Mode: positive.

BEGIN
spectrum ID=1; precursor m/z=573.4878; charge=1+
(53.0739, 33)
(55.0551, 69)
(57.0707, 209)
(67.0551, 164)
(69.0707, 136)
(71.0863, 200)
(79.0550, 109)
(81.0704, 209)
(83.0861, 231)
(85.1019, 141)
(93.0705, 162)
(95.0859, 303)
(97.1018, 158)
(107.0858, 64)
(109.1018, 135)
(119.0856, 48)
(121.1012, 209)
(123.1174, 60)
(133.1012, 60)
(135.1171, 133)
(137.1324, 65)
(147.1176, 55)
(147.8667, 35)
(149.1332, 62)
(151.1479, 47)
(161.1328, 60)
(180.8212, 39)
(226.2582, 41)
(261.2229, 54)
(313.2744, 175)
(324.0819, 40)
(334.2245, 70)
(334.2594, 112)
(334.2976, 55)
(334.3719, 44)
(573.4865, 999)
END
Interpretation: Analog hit: DG 34:1 | [M+H-H2O]+ | delta -4.0313 | -H4. That gives C37H65O4+. The scaffold is a hypothesis. Elutes at 375 s.
Peak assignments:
  55.0551: C4H7+
  57.0707: C4H9+
  67.0551: C5H7+
  69.0707: C5H9+
  71.0863: C5H11+
  79.0550: C6H7+
  81.0704: C6H9+
  83.0861: C6H11+
  85.1019: C6H13+
  93.0705: C7H9+
  95.0859: C7H11+
  97.1018: C7H13+
  107.0858: C8H11+
  109.1018: C8H13+
  119.0856: C9H11+
  121.1012: C9H13+
  123.1174: C9H15+
  133.1012: C10H13+
  135.1171: C10H15+
  137.1324: C10H17+
  147.1176: C11H15+
  149.1332: C11H17+
  151.1479: C11H19+
  161.1328: C12H17+
  261.2229: C18H29O+
  573.4865: C37H65O4+ precursor

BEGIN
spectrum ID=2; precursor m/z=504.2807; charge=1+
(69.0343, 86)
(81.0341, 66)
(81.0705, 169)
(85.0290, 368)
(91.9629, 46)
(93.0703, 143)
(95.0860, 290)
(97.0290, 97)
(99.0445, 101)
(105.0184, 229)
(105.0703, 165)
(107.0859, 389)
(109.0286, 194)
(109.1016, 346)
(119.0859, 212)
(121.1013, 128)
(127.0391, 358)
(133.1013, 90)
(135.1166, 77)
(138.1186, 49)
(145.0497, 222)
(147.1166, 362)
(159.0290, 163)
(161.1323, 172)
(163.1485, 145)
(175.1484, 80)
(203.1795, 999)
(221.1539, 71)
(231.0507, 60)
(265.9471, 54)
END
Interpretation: Likely formula C24H38O10 ([M+NH4]+, ion C24H42NO10+). Class: Prenol lipids. Elutes at 369 s.
Peak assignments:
  69.0343: C4H5O+
  81.0341: C5H5O+
  81.0705: C6H9+
  85.0290: C4H5O2+
  93.0703: C7H9+
  95.0860: C7H11+
  97.0290: C5H5O2+
  99.0445: C5H7O2+
  105.0184: C3H5O4+
  105.0703: C8H9+
  107.0859: C8H11+
  109.0286: C6H5O2+
  109.1016: C8H13+
  119.0859: C9H11+
  121.1013: C9H13+
  127.0391: C6H7O3+
  133.1013: C10H13+
  135.1166: C10H15+
  145.0497: C6H9O4+
  147.1166: C11H15+
  159.0290: C6H7O5+
  161.1323: C12H17+
  163.1485: C12H19+
  175.1484: C13H19+
  203.1795: C15H23+
  221.1539: C14H21O2+
  231.0507: C9H11O7+

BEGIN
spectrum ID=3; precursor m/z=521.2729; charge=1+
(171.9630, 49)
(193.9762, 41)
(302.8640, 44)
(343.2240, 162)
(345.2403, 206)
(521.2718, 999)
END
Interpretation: The ion is C26H42NaO9+. Elutes at 372 s.
Peak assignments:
  343.2240: C20H32NaO3+
  345.2403: C20H34NaO3+
  521.2718: C26H42NaO9+ precursor

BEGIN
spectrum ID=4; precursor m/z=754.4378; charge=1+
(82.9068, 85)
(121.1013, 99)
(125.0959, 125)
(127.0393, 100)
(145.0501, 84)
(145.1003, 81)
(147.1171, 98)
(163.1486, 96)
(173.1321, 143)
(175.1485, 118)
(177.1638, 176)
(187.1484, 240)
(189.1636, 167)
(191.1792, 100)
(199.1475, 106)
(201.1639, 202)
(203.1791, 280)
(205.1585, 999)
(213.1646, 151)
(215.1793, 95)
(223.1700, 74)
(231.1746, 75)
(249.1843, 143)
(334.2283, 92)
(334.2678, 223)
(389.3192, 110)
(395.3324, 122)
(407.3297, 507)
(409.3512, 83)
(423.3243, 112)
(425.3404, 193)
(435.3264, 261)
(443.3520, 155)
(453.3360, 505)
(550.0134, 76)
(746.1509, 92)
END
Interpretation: Likely formula C39H60O13 ([M+NH4]+, ion C39H64NO13+). Class: Prenol lipids. Elutes at 373 s.
Peak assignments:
  121.1013: C9H13+
  125.0959: C8H13O+
  127.0393: C6H7O3+
  145.0501: C6H9O4+
  145.1003: C11H13+
  147.1171: C11H15+
  163.1486: C12H19+
  173.1321: C13H17+
  175.1485: C13H19+
  177.1638: C13H21+
  187.1484: C14H19+
  189.1636: C14H21+
  191.1792: C14H23+
  199.1475: C15H19+
  201.1639: C15H21+
  203.1791: C15H23+
  205.1585: C14H21O+
  213.1646: C16H21+
  215.1793: C16H23+
  223.1700: C14H23O2+
  231.1746: C16H23O+
  249.1843: C16H25O2+
  389.3192: C29H41+
  395.3324: C28H43O+
  407.3297: C29H43O+
  423.3243: C29H43O2+
  425.3404: C29H45O2+
  435.3264: C30H43O2+
  443.3520: C29H47O3+
  453.3360: C30H45O3+

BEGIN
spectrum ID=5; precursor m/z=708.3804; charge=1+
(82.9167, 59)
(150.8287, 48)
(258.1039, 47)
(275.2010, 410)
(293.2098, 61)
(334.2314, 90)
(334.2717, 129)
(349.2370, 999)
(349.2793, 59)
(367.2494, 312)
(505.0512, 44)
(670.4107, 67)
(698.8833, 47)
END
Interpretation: Likely formula C33H54O15 ([M+NH4]+, ion C33H58NO15+). Class: Fatty Acyls. Elutes at 371 s.
Candidates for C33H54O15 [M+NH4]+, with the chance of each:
  CCC=CCC1C(=O)C=CC1CCCCCCCC(=O)OC(CO)COC1OC(COC2OC(CO)C(O)C(O)C2O)C(O)C(O)C1O, p=0.11
  CCC=CCC1C(=O)C=CC1CCCCCCCC(=O)OCC(O)COC1OC(COC2OC(CO)C(O)C(O)C2O)C(O)C(O)C1O (in silico), p=0.04
  something else, p=0.85
Peak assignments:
  275.2010: C18H27O2+
  349.2370: C21H33O4+
  367.2494: C21H35O5+

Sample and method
Organism: Symphytum officinale
Mass spectrometer: Orbitrap Fusion
Run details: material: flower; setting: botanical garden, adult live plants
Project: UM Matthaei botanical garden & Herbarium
Tags: Plant peptides
